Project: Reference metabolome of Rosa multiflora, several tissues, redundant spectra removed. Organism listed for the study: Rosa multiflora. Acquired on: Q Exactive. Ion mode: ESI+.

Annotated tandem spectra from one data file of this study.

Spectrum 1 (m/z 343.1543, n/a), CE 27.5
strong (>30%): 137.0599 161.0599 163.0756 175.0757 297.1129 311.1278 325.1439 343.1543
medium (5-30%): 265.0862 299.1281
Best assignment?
Ion formula C20H23O5+; adduct and structure open. (p = 1.00).
Peak assignments: m/z 137.0599 C8H9O2+; m/z 161.0599 C10H9O2+; m/z 163.0756 C10H11O2+; m/z 175.0757 C11H11O2+; m/z 265.0862 C17H13O3+; m/z 297.1129 C18H17O4+; m/z 299.1281 C18H19O4+; m/z 311.1278 C19H19O4+; m/z 325.1439 C20H21O4+; m/z 343.1543 C20H23O5+ (precursor)

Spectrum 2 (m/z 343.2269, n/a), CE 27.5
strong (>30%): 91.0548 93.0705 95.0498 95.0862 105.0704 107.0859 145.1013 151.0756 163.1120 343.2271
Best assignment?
Ion formula C22H31O3+; adduct and structure open. (p = 1.00).
Peak assignments: m/z 91.0548 C7H7+; m/z 93.0705 C7H9+; m/z 95.0498 C6H7O+; m/z 95.0862 C7H11+; m/z 105.0704 C8H9+; m/z 107.0859 C8H11+; m/z 145.1013 C11H13+; m/z 151.0756 C9H11O2+; m/z 163.1120 C11H15O+; m/z 343.2271 C22H31O3+ (precursor)

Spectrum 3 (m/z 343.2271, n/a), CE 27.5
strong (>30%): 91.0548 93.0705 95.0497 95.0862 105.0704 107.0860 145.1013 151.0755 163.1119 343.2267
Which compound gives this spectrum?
Ion formula C22H31O3+; adduct and structure open. (p = 1.00).
Peak assignments: m/z 91.0548 C7H7+; m/z 93.0705 C7H9+; m/z 95.0497 C6H7O+; m/z 95.0862 C7H11+; m/z 105.0704 C8H9+; m/z 107.0860 C8H11+; m/z 145.1013 C11H13+; m/z 151.0755 C9H11O2+; m/z 163.1119 C11H15O+; m/z 343.2267 C22H31O3+ (precursor)

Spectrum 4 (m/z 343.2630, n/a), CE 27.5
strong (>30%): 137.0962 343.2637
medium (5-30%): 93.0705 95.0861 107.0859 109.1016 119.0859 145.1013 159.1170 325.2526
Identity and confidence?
Ion formula C23H35O2+; adduct and structure open. (p = 1.00).
Peak assignments: m/z 93.0705 C7H9+; m/z 95.0861 C7H11+; m/z 107.0859 C8H11+; m/z 109.1016 C8H13+; m/z 119.0859 C9H11+; m/z 137.0962 C9H13O+; m/z 145.1013 C11H13+; m/z 159.1170 C12H15+; m/z 325.2526 C23H33O+; m/z 343.2637 C23H35O2+ (precursor)

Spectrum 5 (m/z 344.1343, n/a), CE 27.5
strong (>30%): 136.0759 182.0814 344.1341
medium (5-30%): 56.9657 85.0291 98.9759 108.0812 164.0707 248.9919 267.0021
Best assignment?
Ion formula C15H22NO8+; adduct and structure open. (p = 1.00).
Peak assignments: m/z 85.0291 C4H5O2+; m/z 108.0812 C7H10N+; m/z 136.0759 C8H10NO+; m/z 164.0707 C9H10NO2+; m/z 182.0814 C9H12NO3+; m/z 344.1341 C15H22NO8+ (precursor)
Possible structures for C15H21NO8 [M+H]+ (probability): beta-Glucopyranosyl-O-tyrosine, NC(Cc1ccc(OC2OC(CO)C(O)C(O)C2O)cc1)C(=O)O, p=0.24; not listed, p=0.76

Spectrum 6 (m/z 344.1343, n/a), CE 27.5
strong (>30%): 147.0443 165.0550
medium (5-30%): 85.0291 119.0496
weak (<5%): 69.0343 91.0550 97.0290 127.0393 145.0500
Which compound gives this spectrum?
Ion C15H22NO8+, likely [M+NH4]+ of C15H18O8; structure open. Likely class: Organooxygen compounds. (p = 1.00).
Peak assignments: m/z 85.0291 C4H5O2+; m/z 91.0550 C7H7+; m/z 119.0496 C8H7O+; m/z 147.0443 C9H7O2+; m/z 165.0550 C9H9O3+
Possible structures for C15H18O8 [M+NH4]+ (probability): O=C(O)C=Cc1ccc(OC2OC(CO)C(O)C(O)C2O)cc1, p=0.30; Coumaroyl Hexoside, O=C(C=Cc1ccc(O)cc1)OC1OC(CO)C(O)C(O)C1O, p=0.08; O=C(O)C=Cc1ccccc1OC1OC(CO)C(O)C(O)C1O, p=0.05; not listed, p=0.57

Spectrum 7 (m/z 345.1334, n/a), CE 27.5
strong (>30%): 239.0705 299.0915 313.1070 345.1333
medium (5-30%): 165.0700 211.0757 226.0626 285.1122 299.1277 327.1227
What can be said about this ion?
Ion C19H21O6+, likely [M+H]+ of C19H20O6; structure open. (p = 0.98).
Peak assignments: m/z 165.0700 C13H9+; m/z 211.0757 C14H11O2+; m/z 226.0626 C14H10O3+•; m/z 239.0705 C15H11O3+; m/z 285.1122 C17H17O4+; m/z 299.0915 C17H15O5+; m/z 299.1277 C18H19O4+; m/z 313.1070 C18H17O5+; m/z 327.1227 C19H19O5+; m/z 345.1333 C19H21O6+ (precursor)
Possible structures for C19H20O6 [M+H]+ (probability): COc1cc(-c2oc3c(O)cc(CCCO)c(C)c3c2O)ccc1O, p=0.08; COc1cc(-c2cc3cc(CCCO)cc(OC)c3o2)cc(O)c1O (in silico), p=0.05; not listed, p=0.87

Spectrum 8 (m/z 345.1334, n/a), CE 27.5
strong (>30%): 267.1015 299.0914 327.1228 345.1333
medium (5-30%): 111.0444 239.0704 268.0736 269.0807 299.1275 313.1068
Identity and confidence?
Ion C19H21O6+, likely [M+H]+ of C19H20O6; structure open. Likely class: 2-arylbenzofuran flavonoids. (p = 0.99).
Peak assignments: m/z 111.0444 C6H7O2+; m/z 239.0704 C15H11O3+; m/z 267.1015 C17H15O3+; m/z 268.0736 C16H12O4+•; m/z 269.0807 C16H13O4+; m/z 299.0914 C17H15O5+; m/z 299.1275 C18H19O4+; m/z 313.1068 C18H17O5+; m/z 327.1228 C19H19O5+; m/z 345.1333 C19H21O6+ (precursor)

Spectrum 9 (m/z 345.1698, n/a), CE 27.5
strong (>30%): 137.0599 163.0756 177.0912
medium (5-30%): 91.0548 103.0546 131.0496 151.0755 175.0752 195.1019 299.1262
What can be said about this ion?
Ion formula C20H25O5+; adduct and structure open. (p = 1.00).
Peak assignments: m/z 91.0548 C7H7+; m/z 103.0546 C8H7+; m/z 131.0496 C9H7O+; m/z 137.0599 C8H9O2+; m/z 151.0755 C9H11O2+; m/z 163.0756 C10H11O2+; m/z 175.0752 C11H11O2+; m/z 177.0912 C11H13O2+; m/z 195.1019 C11H15O3+

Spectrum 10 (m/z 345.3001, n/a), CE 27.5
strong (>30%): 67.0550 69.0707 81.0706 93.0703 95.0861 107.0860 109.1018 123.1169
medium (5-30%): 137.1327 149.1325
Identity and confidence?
Ion formula C20H41O4+; adduct and structure open. (p = 0.92).
Peak assignments: m/z 67.0550 C5H7+; m/z 69.0707 C5H9+; m/z 81.0706 C6H9+; m/z 93.0703 C7H9+; m/z 95.0861 C7H11+; m/z 107.0860 C8H11+; m/z 109.1018 C8H13+; m/z 123.1169 C9H15+; m/z 137.1327 C10H17+; m/z 149.1325 C11H17+

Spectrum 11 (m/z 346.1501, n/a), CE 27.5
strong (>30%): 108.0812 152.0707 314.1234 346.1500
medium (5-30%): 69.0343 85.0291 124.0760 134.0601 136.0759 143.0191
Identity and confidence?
Ion C15H24NO8+, likely [M+H]+ of C15H23NO8; structure open. Likely class: Pyridines and derivatives. (p = 0.95).
Peak assignments: m/z 69.0343 C4H5O+; m/z 85.0291 C4H5O2+; m/z 108.0812 C7H10N+; m/z 124.0760 C7H10NO+; m/z 134.0601 C8H8NO+; m/z 136.0759 C8H10NO+; m/z 143.0191 C2H7O7+; m/z 152.0707 C8H10NO2+; m/z 314.1234 C14H20NO7+; m/z 346.1500 C15H24NO8+ (precursor)
Possible structures for C15H23NO8 [M+H]+ (probability): COCc1c(COC2OC(CO)C(O)C(O)C2O)cnc(C)c1O (in silico), p=0.17; COCc1c(CO)cnc(C)c1OC1OC(CO)C(O)C(O)C1O, p=0.09; not listed, p=0.74

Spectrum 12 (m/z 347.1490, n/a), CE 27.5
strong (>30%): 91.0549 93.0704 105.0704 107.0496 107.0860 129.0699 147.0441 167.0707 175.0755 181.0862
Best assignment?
Ion formula C19H23O6+; adduct and structure open. (p = 0.99).
Peak assignments: m/z 91.0549 C7H7+; m/z 93.0704 C7H9+; m/z 105.0704 C8H9+; m/z 107.0496 C7H7O+; m/z 107.0860 C8H11+; m/z 129.0699 C10H9+; m/z 147.0441 C9H7O2+; m/z 167.0707 C9H11O3+; m/z 175.0755 C11H11O2+; m/z 181.0862 C10H13O3+
